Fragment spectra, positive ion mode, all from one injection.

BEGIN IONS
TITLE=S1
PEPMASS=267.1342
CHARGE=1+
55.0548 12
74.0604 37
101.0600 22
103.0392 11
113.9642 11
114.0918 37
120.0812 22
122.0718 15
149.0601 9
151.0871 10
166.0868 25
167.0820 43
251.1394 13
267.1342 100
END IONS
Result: Composition C13H19N2O4+; not identified further. Retention 1.1 min.
Peak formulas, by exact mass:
- 55.0548 C4H7+
- 74.0604 C3H8NO+
- 101.0600 C5H9O2+
- 103.0392 C4H7O3+
- 114.0918 C6H12NO+
- 120.0812 C8H10N+
- 149.0601 C9H9O2+
- 151.0871 C8H11N2O+
- 166.0868 C9H12NO2+
- 167.0820 C8H11N2O2+
- 267.1342 C13H19N2O4+ (precursor)

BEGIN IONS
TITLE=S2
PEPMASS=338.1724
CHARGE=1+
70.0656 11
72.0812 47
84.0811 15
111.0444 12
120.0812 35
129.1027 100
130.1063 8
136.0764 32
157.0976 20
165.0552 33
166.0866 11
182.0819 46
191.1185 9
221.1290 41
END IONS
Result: Ion C16H24N3O5+, likely [M+H]+ of C16H23N3O5; structure open. Retention 1.1 min.
Peak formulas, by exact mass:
- 70.0656 C4H8N+
- 72.0812 C4H10N+
- 84.0811 C5H10N+
- 111.0444 C6H7O2+
- 120.0812 C8H10N+
- 129.1027 C6H13N2O+
- 136.0764 C8H10NO+
- 157.0976 C7H13N2O2+
- 165.0552 C9H9O3+
- 166.0866 C9H12NO2+
- 182.0819 C9H12NO3+
- 191.1185 C11H15N2O+
- 221.1290 C12H17N2O2+
Possible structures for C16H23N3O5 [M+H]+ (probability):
- Gly-Val-Tyr, CC(C)C(NC(=O)CN)C(=O)NC(Cc1ccc(O)cc1)C(=O)O (19%)
- Val-Gly-Tyr, CC(C)C(N)C(=O)NCC(=O)NC(Cc1ccc(O)cc1)C(=O)O (4%)
- other (77%)

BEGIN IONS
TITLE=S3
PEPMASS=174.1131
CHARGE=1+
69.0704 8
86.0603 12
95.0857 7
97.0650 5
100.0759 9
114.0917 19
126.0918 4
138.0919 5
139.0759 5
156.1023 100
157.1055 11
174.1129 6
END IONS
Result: Composition C8H16NO3+; not identified further. Retention 1.1 min.
Peak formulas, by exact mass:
- 69.0704 C5H9+
- 86.0603 C4H8NO+ loss of C4H8O2
- 95.0857 C7H11+ loss of CH5NO3
- 97.0650 C6H9O+ loss of C2H7NO2
- 100.0759 C5H10NO+ loss of C3H6O2
- 114.0917 C6H12NO+ loss of C2H4O2
- 126.0918 C7H12NO+ loss of CH4O2
- 138.0919 C8H12NO+ loss of 2 H2O
- 139.0759 C8H11O2+ loss of H2O + NH3
- 156.1023 C8H14NO2+ loss of H2O
- 174.1129 C8H16NO3+ (precursor)

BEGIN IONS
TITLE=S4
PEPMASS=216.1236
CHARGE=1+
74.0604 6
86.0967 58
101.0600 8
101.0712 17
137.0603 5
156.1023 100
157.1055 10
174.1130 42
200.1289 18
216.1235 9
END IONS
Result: Composition C10H18NO4+; not identified further. Retention 1.1 min.
Peak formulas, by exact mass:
- 74.0604 C3H8NO+
- 86.0967 C5H12N+
- 101.0600 C5H9O2+
- 137.0603 C8H9O2+ loss of C2H9NO2
- 156.1023 C8H14NO2+ loss of C2H4O2
- 174.1130 C8H16NO3+ loss of C2H2O
- 216.1235 C10H18NO4+ (precursor)

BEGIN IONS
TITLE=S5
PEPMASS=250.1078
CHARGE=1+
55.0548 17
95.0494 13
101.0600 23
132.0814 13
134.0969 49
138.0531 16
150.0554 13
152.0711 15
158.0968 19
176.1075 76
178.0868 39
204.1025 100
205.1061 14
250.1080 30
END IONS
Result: Composition C13H16NO4+; not identified further. Retention 1.1 min.
Peak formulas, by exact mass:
- 55.0548 C4H7+
- 95.0494 C6H7O+
- 101.0600 C5H9O2+
- 132.0814 C9H10N+
- 134.0969 C9H12N+
- 150.0554 C8H8NO2+
- 152.0711 C8H10NO2+ loss of C5H6O2
- 158.0968 C11H12N+ loss of C2H4O4
- 176.1075 C11H14NO+ loss of C2H2O3
- 178.0868 C10H12NO2+ loss of C3H4O2
- 204.1025 C12H14NO2+ loss of CH2O2
- 250.1080 C13H16NO4+ (precursor)

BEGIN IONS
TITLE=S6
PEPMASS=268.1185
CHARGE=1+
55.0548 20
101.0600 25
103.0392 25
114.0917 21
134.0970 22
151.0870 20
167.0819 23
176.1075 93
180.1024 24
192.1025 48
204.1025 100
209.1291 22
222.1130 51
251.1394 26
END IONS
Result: Composition C13H18NO5+; not identified further. Retention 1.2 min.
Peak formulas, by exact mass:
- 55.0548 C4H7+
- 101.0600 C5H9O2+
- 103.0392 C4H7O3+
- 114.0917 C6H12NO+
- 134.0970 C9H12N+
- 176.1075 C11H14NO+ loss of C2H4O4
- 180.1024 C10H14NO2+ loss of C3H4O3
- 192.1025 C11H14NO2+ loss of C2H4O3
- 204.1025 C12H14NO2+ loss of CH2O2 + H2O
- 222.1130 C12H16NO3+ loss of CH2O2

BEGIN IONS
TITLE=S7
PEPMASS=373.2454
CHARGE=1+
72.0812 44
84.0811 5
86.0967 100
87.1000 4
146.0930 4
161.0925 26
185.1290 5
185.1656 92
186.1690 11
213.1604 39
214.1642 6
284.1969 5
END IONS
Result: Ion C17H33N4O5+, likely [M+H]+ of C17H32N4O5; structure open. Likely class: Polypeptides. Retention 1.2 min.
Peak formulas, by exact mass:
- 72.0812 C4H10N+
- 84.0811 C5H10N+
- 86.0967 C5H12N+
- 146.0930 C5H12N3O2+
- 161.0925 C6H13N2O3+
- 185.1290 C9H17N2O2+
- 185.1656 C10H21N2O+
- 213.1604 C11H21N2O2+
- 284.1969 C14H26N3O3+ loss of C3H7NO2
Possible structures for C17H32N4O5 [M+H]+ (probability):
- CCC(C)C(NC(=O)C(N)C(C)C)C(=O)NC(C)C(=O)NC(C)C(=O)O (in silico) (15%)
- other (85%)

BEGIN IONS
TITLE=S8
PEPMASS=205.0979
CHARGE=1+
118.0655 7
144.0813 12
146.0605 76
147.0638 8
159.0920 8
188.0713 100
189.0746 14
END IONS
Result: [M+H]+, C11H12N2O2, NC(Cc1c[nH]c2ccccc12)C(=O)O, Tryptophan [level 2] Ambiguous: O=C(O)CNCc1c[nH]c2ccccc12 fits too. Belongs to Indoles and derivatives. Retention 1.2 min.
Peak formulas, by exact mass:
- 118.0655 C8H8N+ loss of C3H5NO2
- 144.0813 C10H10N+ loss of CH3NO2
- 146.0605 C9H8NO+ loss of C2H5NO
- 159.0920 C10H11N2+ loss of CH2O2
- 188.0713 C11H10NO2+ loss of NH3

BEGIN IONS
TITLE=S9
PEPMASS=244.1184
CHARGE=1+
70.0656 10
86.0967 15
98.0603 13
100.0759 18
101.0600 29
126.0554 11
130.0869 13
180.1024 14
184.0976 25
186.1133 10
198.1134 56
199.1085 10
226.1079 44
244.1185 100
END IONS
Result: Composition C11H18NO5+; not identified further. Retention 1.2 min.
Peak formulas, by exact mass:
- 70.0656 C4H8N+
- 86.0967 C5H12N+
- 98.0603 C5H8NO+
- 100.0759 C5H10NO+
- 101.0600 C5H9O2+
- 126.0554 C6H8NO2+
- 130.0869 C6H12NO2+
- 180.1024 C10H14NO2+ loss of CH2O2 + H2O
- 184.0976 C9H14NO3+ loss of C2H4O2
- 186.1133 C9H16NO3+ loss of C2H2O2
- 198.1134 C10H16NO3+ loss of CH2O2
- 226.1079 C11H16NO4+ loss of H2O
- 244.1185 C11H18NO5+ (precursor)

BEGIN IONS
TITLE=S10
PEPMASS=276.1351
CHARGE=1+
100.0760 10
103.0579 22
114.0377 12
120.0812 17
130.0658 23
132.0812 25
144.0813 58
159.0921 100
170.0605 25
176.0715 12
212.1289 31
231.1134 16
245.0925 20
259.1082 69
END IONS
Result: Composition C14H18N3O3+; not identified further. Likely class: Carboxylic acids and derivatives. Retention 1.2 min.
Peak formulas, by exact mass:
- 100.0760 C5H10NO+
- 120.0812 C8H10N+
- 130.0658 C9H8N+
- 132.0812 C9H10N+
- 144.0813 C10H10N+
- 159.0921 C10H11N2+
- 170.0605 C11H8NO+
- 176.0715 C10H10NO2+
- 231.1134 C13H15N2O2+ loss of CH3NO
- 245.0925 C13H13N2O3+ loss of CH5N
- 259.1082 C14H15N2O3+ loss of NH3

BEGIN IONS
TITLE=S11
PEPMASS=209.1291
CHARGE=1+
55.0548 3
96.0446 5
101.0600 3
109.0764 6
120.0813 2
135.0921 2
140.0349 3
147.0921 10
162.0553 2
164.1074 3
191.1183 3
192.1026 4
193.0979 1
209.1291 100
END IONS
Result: Composition C11H17N2O2+; not identified further. Retention 1.3 min.
Peak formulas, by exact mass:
- 55.0548 C4H7+
- 96.0446 C5H6NO+
- 101.0600 C5H9O2+
- 109.0764 C6H9N2+
- 120.0813 C8H10N+ loss of C3H7NO2
- 135.0921 C8H11N2+ loss of C3H6O2
- 147.0921 C9H11N2+ loss of C2H6O2
- 164.1074 C10H14NO+ loss of CH3NO
- 191.1183 C11H15N2O+ loss of H2O
- 192.1026 C11H14NO2+ loss of NH3
- 193.0979 C10H13N2O2+ loss of CH4
- 209.1291 C11H17N2O2+ (precursor)

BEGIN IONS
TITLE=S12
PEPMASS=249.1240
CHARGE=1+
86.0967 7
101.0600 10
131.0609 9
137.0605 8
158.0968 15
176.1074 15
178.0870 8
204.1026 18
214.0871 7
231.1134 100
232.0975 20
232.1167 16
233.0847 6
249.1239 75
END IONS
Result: Composition C13H17N2O3+; not identified further. Retention 1.3 min.
Peak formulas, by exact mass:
- 86.0967 C5H12N+
- 101.0600 C5H9O2+
- 131.0609 C8H7N2+
- 137.0605 C8H9O2+
- 158.0968 C11H12N+ loss of C2H5NO3
- 176.1074 C11H14NO+ loss of C2H3NO2
- 178.0870 C10H12NO2+ loss of C3H5NO
- 204.1026 C12H14NO2+ loss of CH3NO
- 214.0871 C13H12NO2+ loss of H2O + NH3
- 231.1134 C13H15N2O2+ loss of H2O
- 232.0975 C13H14NO3+ loss of NH3
- 249.1239 C13H17N2O3+ (precursor)

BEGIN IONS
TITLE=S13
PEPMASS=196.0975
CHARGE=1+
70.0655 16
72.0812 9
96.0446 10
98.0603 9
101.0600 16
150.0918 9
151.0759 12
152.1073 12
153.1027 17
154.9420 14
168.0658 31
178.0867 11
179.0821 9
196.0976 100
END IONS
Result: Composition C10H14NO3+; not identified further. Retention 1.3 min.
Peak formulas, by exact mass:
- 70.0655 C4H8N+
- 72.0812 C4H10N+
- 96.0446 C5H6NO+
- 98.0603 C5H8NO+ loss of C5H6O2
- 101.0600 C5H9O2+ loss of C5H5NO
- 150.0918 C9H12NO+ loss of CH2O2
- 151.0759 C9H11O2+ loss of CH3NO
- 152.1073 C9H14NO+ loss of CO2
- 168.0658 C8H10NO3+ loss of C2H4
- 178.0867 C10H12NO2+ loss of H2O
- 196.0976 C10H14NO3+ (precursor)

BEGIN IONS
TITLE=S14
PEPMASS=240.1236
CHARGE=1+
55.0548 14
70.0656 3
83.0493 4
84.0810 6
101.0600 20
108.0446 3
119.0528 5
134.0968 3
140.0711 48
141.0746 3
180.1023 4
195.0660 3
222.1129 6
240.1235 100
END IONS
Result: Composition C12H18NO4+; not identified further. Retention 1.3 min.
Peak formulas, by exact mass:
- 55.0548 C4H7+
- 70.0656 C4H8N+
- 83.0493 C5H7O+
- 84.0810 C5H10N+
- 101.0600 C5H9O2+
- 108.0446 C6H6NO+
- 134.0968 C9H12N+
- 140.0711 C7H10NO2+
- 180.1023 C10H14NO2+ loss of C2H4O2
- 195.0660 C10H11O4+ loss of C2H7N
- 222.1129 C12H16NO3+ loss of H2O
- 240.1235 C12H18NO4+ (precursor)

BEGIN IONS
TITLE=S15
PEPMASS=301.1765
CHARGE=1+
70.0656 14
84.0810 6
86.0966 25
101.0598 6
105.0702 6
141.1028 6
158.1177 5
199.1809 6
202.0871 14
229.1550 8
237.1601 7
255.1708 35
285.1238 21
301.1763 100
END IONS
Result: Composition C14H25N2O5+; not identified further. Likely class: Carboxylic acids and derivatives. Retention 1.3 min.
Peak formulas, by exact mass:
- 70.0656 C4H8N+
- 84.0810 C5H10N+
- 86.0966 C5H12N+
- 101.0598 C5H9O2+
- 105.0702 C8H9+
- 141.1028 C7H13N2O+
- 158.1177 C8H16NO2+
- 199.1809 C11H23N2O+
- 202.0871 C12H12NO2+ loss of C2H13NO3
- 229.1550 C11H21N2O3+ loss of C3H4O2
- 237.1601 C13H21N2O2+ loss of CH2O2 + H2O
- 255.1708 C13H23N2O3+ loss of CH2O2
- 301.1763 C14H25N2O5+ (precursor)
Possible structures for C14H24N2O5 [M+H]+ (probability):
- CC(C)CC(NC(C)C(=O)N1CCCC1C(=O)O)C(=O)O (11%)
- other (89%)

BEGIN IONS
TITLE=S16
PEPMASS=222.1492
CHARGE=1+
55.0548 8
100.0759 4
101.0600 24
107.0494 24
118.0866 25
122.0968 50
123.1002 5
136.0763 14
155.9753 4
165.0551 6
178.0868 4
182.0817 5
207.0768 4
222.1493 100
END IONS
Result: Composition C13H20NO2+; not identified further. Retention 1.3 min.
Peak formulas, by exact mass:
- 55.0548 C4H7+
- 100.0759 C5H10NO+
- 101.0600 C5H9O2+
- 107.0494 C7H7O+
- 118.0866 C5H12NO2+
- 122.0968 C8H12N+
- 136.0763 C8H10NO+ loss of C5H10O
- 178.0868 C10H12NO2+ loss of C3H8
- 222.1493 C13H20NO2+ (precursor)

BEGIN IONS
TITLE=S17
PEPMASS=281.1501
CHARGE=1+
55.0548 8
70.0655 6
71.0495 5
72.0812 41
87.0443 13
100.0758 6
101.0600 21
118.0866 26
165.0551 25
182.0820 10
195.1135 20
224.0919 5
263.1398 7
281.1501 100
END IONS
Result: Ion C14H21N2O4+, likely [M+H]+ of C14H20N2O4; structure open. Likely class: Carboxylic acids and derivatives. Retention 1.4 min.
Peak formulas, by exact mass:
- 55.0548 C4H7+
- 70.0655 C4H8N+
- 71.0495 C4H7O+
- 72.0812 C4H10N+
- 87.0443 C4H7O2+
- 100.0758 C5H10NO+
- 101.0600 C5H9O2+
- 118.0866 C5H12NO2+
- 165.0551 C9H9O3+
- 182.0820 C9H12NO3+ loss of C5H9NO
- 195.1135 C10H15N2O2+ loss of C4H6O2
- 224.0919 C11H14NO4+ loss of C3H7N
- 263.1398 C14H19N2O3+ loss of H2O
- 281.1501 C14H21N2O4+ (precursor)
Possible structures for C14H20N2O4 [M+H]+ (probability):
- Val-Tyr, CC(C)C(N)C(=O)NC(Cc1ccc(O)cc1)C(=O)O (10%)
- other (90%)

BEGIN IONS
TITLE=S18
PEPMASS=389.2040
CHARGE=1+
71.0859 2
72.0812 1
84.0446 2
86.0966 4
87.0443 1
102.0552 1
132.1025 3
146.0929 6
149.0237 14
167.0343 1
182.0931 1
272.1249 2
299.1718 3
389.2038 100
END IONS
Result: Ion C16H29N4O7+, likely [M+H]+ of C16H28N4O7; structure open. Retention 1.4 min.
Peak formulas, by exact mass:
- 71.0859 C5H11+
- 72.0812 C4H10N+
- 84.0446 C4H6NO+
- 86.0966 C5H12N+
- 87.0443 C4H7O2+
- 102.0552 C4H8NO2+
- 132.1025 C6H14NO2+
- 146.0929 C5H12N3O2+
- 149.0237 C8H5O3+
- 167.0343 C8H7O4+
- 182.0931 C8H12N3O2+
- 272.1249 C11H18N3O5+
- 299.1718 C13H23N4O4+ loss of C3H6O3
- 389.2038 C16H29N4O7+ (precursor)

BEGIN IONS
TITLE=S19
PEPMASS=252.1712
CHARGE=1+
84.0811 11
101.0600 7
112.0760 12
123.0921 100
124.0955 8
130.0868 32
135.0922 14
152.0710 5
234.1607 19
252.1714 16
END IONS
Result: Composition C13H22N3O2+; not identified further. Retention 1.4 min.
Peak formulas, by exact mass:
- 84.0811 C5H10N+
- 101.0600 C5H9O2+
- 112.0760 C6H10NO+
- 123.0921 C7H11N2+
- 130.0868 C6H12NO2+
- 135.0922 C8H11N2+
- 152.0710 C8H10NO2+
- 234.1607 C13H20N3O+ loss of H2O
- 252.1714 C13H22N3O2+ (precursor)

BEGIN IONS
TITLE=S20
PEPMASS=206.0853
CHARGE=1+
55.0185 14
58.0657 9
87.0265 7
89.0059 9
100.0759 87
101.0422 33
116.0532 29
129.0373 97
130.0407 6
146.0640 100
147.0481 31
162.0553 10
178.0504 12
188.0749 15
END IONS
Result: Ion C8H16NO3S+, likely [M+H]+ of C8H15NO3S; structure open. Likely class: Carboxylic acids and derivatives. Retention 1.4 min.
Peak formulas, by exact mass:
- 55.0185 C3H3O+
- 58.0657 C3H8N+
- 87.0265 C4H7S+
- 89.0059 C3H5OS+
- 100.0759 C5H10NO+
- 101.0422 C5H9S+
- 116.0532 C5H10NS+ loss of C3H6O3
- 129.0373 C6H9OS+ loss of C2H7NO2
- 146.0640 C6H12NOS+ loss of C2H4O2
- 147.0481 C6H11O2S+ loss of C2H5NO
- 188.0749 C8H14NO2S+ loss of H2O
Possible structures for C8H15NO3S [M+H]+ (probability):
- 3-[(2R)-2-acetamidopropyl]sulfanylpropanoic acid, CC(=O)NC(C)CSCCC(=O)O (12%)
- 3-(3-acetamidopropylsulfanyl)propanoic acid, CC(=O)NCCCSCCC(=O)O (8%)
- other (80%)

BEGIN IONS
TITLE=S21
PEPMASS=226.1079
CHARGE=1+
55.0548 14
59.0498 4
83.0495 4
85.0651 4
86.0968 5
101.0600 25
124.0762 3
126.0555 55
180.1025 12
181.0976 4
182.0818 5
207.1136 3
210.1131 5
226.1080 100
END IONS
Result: Ion C11H16NO4+, likely [M+H]+ of C11H15NO4; structure open. Retention 1.4 min.
Peak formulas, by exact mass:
- 55.0548 C4H7+
- 59.0498 C3H7O+
- 83.0495 C5H7O+
- 85.0651 C5H9O+
- 86.0968 C5H12N+
- 101.0600 C5H9O2+
- 124.0762 C7H10NO+
- 126.0555 C6H8NO2+
- 180.1025 C10H14NO2+ loss of CH2O2
- 182.0818 C9H12NO3+ loss of C2H4O
- 226.1080 C11H16NO4+ (precursor)
Possible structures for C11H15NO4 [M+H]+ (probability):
- 5-(3-hydroxy-2-methyl-4-oxo-1-pyridinyl)pentanoic acid, Cc1c(O)c(=O)ccn1CCCCC(=O)O (17%)
- Cc1cc(O)cc(=O)n1CCCCC(=O)O (in silico) (6%)
- other (77%)

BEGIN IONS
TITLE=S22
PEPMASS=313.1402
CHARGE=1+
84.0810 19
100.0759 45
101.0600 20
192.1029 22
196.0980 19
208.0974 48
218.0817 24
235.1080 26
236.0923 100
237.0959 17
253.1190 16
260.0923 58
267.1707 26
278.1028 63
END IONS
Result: Ion C14H21N2O6+, likely [M+H]+ of C14H20N2O6; structure open. Retention 1.4 min.
Peak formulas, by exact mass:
- 84.0810 C5H10N+
- 100.0759 C5H10NO+
- 101.0600 C5H9O2+
- 192.1029 C11H14NO2+
- 196.0980 C10H14NO3+
- 208.0974 C11H14NO3+
- 218.0817 C12H12NO3+ loss of C2H9NO3
- 235.1080 C12H15N2O3+ loss of C2H6O3
- 236.0923 C12H14NO4+ loss of C2H7NO2
- 253.1190 C12H17N2O4+ loss of C2H4O2
- 260.0923 C14H14NO4+ loss of 2 H2O + NH3
- 278.1028 C14H16NO5+ loss of H2O + NH3

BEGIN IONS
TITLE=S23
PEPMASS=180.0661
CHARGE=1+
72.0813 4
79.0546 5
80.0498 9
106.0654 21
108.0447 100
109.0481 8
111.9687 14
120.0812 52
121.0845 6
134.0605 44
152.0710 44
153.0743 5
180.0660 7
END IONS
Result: Composition C9H10NO3+; not identified further. Retention 1.4 min.
Peak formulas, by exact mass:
- 79.0546 C6H7+
- 80.0498 C5H6N+
- 106.0654 C7H8N+ loss of C2H2O3
- 108.0447 C6H6NO+ loss of C3H4O2
- 134.0605 C8H8NO+ loss of CH2O2
- 152.0710 C8H10NO2+ loss of CO
- 180.0660 C9H10NO3+ (precursor)
Possible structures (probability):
- 2-[2-formyl-5-(hydroxymethyl)pyrrol-1-yl]propanoic acid, CC(C(=O)O)n1c(C=O)ccc1CO as [M+H-H2O]+ (in silico) (12%)
- CC1C(=O)OCc2ccc(C=O)n21 as [M+H]+ (8%)
- other (80%)

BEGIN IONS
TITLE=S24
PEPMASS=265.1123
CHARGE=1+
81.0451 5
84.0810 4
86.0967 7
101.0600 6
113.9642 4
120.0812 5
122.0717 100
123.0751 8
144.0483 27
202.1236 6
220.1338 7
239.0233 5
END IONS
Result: Composition C12H17N4OS+; not identified further. Likely class: Diazines. Retention 1.4 min.
Peak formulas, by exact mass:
- 81.0451 C4H5N2+
- 84.0810 C5H10N+
- 86.0967 C5H12N+
- 120.0812 C8H10N+
- 122.0717 C6H8N3+
- 144.0483 C6H10NOS+

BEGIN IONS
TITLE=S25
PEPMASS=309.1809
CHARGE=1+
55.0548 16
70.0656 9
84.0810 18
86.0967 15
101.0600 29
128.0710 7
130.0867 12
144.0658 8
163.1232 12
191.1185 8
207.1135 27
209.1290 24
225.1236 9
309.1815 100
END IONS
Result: Composition C16H25N2O4+; not identified further. Retention 1.4 min.
Peak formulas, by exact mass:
- 55.0548 C4H7+
- 70.0656 C4H8N+
- 84.0810 C5H10N+
- 86.0967 C5H12N+
- 101.0600 C5H9O2+
- 128.0710 C6H10NO2+
- 130.0867 C6H12NO2+
- 144.0658 C6H10NO3+
- 163.1232 C10H15N2+
- 191.1185 C11H15N2O+
- 207.1135 C11H15N2O2+
- 209.1290 C11H17N2O2+
- 225.1236 C11H17N2O3+ loss of C5H8O
- 309.1815 C16H25N2O4+ (precursor)

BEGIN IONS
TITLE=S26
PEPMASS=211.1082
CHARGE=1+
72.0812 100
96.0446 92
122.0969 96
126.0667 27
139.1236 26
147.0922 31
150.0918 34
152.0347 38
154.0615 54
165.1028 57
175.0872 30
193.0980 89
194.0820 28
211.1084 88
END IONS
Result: Not annotated. Retention 1.5 min.

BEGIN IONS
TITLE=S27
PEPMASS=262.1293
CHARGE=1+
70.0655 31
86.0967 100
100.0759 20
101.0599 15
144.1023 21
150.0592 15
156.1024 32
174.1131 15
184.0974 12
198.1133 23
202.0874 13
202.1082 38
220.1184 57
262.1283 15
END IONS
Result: Ion C11H20NO6+, likely [M+H]+ of C11H19NO6; structure open. Likely class: Carboxylic acids and derivatives. Retention 1.5 min.
Peak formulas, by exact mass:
- 70.0655 C4H8N+
- 86.0967 C5H12N+
- 100.0759 C5H10NO+
- 101.0599 C5H9O2+
- 144.1023 C7H14NO2+
- 156.1024 C8H14NO2+
- 174.1131 C8H16NO3+ loss of C3H4O3
- 184.0974 C9H14NO3+ loss of C2H6O3
- 198.1133 C10H16NO3+ loss of CH2O2 + H2O
- 202.1082 C9H16NO4+ loss of C2H4O2
- 220.1184 C9H18NO5+ loss of C2H2O
- 262.1283 C11H20NO6+ (precursor)
Possible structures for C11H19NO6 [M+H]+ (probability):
- CC(=O)OC(C)C(NC(C(=O)O)C(C)C)C(=O)O (19%)
- other (81%)

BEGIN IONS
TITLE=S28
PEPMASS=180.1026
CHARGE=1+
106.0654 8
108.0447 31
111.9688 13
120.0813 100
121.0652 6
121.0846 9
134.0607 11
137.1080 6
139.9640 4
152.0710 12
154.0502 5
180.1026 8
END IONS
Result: [M+H]+ of C10H13NO2: Methyl l-phenylalaninate, COC(=O)C(N)Cc1ccccc1. Likely class: Carboxylic acids and derivatives. Retention 1.5 min.
Peak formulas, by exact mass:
- 106.0654 C7H8N+ loss of C3H6O2
- 108.0447 C6H6NO+ loss of C4H8O
- 120.0813 C8H10N+ phenylalanine immonium
- 121.0652 C8H9O+ loss of C2H5NO
- 134.0607 C8H8NO+ loss of C2H6O
- 152.0710 C8H10NO2+ loss of C2H4
- 180.1026 C10H14NO2+ (precursor)
Possible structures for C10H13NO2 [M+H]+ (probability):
- Methyl l-phenylalaninate, COC(=O)C(N)Cc1ccccc1 (91%)
- other (9%)

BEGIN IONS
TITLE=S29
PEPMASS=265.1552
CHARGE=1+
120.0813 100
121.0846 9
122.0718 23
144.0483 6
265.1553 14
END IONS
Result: [M+H]+ of Phenylalanylvaline (C14H20N2O3); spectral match. CC(C)C(NC(=O)C(N)Cc1ccccc1)C(=O)O. Compound class: Carboxylic acids and derivatives. Retention 1.5 min.
Peak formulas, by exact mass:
- 120.0813 C8H10N+ phenylalanine immonium
- 265.1553 C14H21N2O3+ (precursor)

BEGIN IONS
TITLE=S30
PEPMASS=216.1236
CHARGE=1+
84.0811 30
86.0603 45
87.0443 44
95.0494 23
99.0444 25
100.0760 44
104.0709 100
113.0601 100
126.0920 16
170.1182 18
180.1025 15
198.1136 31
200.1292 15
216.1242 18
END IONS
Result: Composition C10H18NO4+; not identified further. Likely class: Carboxylic acids and derivatives. Retention 1.5 min.
Peak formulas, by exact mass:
- 84.0811 C5H10N+
- 86.0603 C4H8NO+
- 87.0443 C4H7O2+
- 95.0494 C6H7O+
- 99.0444 C5H7O2+
- 100.0760 C5H10NO+
- 104.0709 C4H10NO2+
- 113.0601 C6H9O2+
- 126.0920 C7H12NO+ loss of C3H6O3
- 170.1182 C9H16NO2+ loss of CH2O2
- 180.1025 C10H14NO2+ loss of 2 H2O
- 198.1136 C10H16NO3+ loss of H2O
- 216.1242 C10H18NO4+ (precursor)

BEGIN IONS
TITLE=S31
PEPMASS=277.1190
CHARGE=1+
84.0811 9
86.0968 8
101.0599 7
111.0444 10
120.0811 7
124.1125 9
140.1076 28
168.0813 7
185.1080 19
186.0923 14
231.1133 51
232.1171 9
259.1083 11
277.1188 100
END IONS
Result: Ion C14H17N2O4+, likely [M+H]+ of C14H16N2O4; structure open. Retention 1.6 min.
Peak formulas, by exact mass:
- 84.0811 C5H10N+
- 86.0968 C5H12N+
- 101.0599 C5H9O2+
- 111.0444 C6H7O2+
- 120.0811 C8H10N+
- 124.1125 C8H14N+
- 140.1076 C8H14NO+
- 168.0813 C12H10N+
- 185.1080 C12H13N2+ loss of C2H4O4
- 186.0923 C12H12NO+ loss of C2H5NO3
- 231.1133 C13H15N2O2+ loss of CH2O2
- 259.1083 C14H15N2O3+ loss of H2O
- 277.1188 C14H17N2O4+ (precursor)

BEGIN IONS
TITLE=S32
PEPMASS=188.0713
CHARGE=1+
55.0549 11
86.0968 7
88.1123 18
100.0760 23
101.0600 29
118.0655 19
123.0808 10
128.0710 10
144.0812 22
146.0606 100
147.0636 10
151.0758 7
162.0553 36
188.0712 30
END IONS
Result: Composition C11H10NO2+; not identified further. Possibly formed in the source. Retention 1.7 min.
Peak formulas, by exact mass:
- 118.0655 C8H8N+ loss of C3H2O2
- 144.0812 C10H10N+ loss of CO2
- 146.0606 C9H8NO+ loss of C2H2O
- 162.0553 C9H8NO2+ loss of C2H2
- 188.0712 C11H10NO2+ (precursor)

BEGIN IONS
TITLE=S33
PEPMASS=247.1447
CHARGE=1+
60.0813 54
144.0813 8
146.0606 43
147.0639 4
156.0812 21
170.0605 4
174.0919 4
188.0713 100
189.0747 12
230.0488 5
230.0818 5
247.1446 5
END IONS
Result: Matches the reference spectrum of Hypaphorine. Formula C14H18N2O2, ion [M+H]+, structure C[N+](C)(C)C(Cc1c[nH]c2ccccc12)C(=O)[O-]. Class: Carboxylic acids and derivatives. Retention 1.7 min.
Peak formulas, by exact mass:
- 60.0813 C3H10N+ protonated trimethylamine
- 144.0813 C10H10N+
- 146.0606 C9H8NO+
- 156.0812 C11H10N+ loss of C3H9NO2
- 170.0605 C11H8NO+ loss of C3H11NO
- 188.0713 C11H10NO2+ loss of C3H9N
- 247.1446 C14H19N2O2+ (precursor)

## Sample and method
Species: Homo sapiens
Acquired on: Q Exactive
Sample metadata: method: Q Exactive, C18 reverse phase, positive mode; extract: methanol-water (1:1); material: feces; treatment: vegan diet; material form: lyophilized
Dataset: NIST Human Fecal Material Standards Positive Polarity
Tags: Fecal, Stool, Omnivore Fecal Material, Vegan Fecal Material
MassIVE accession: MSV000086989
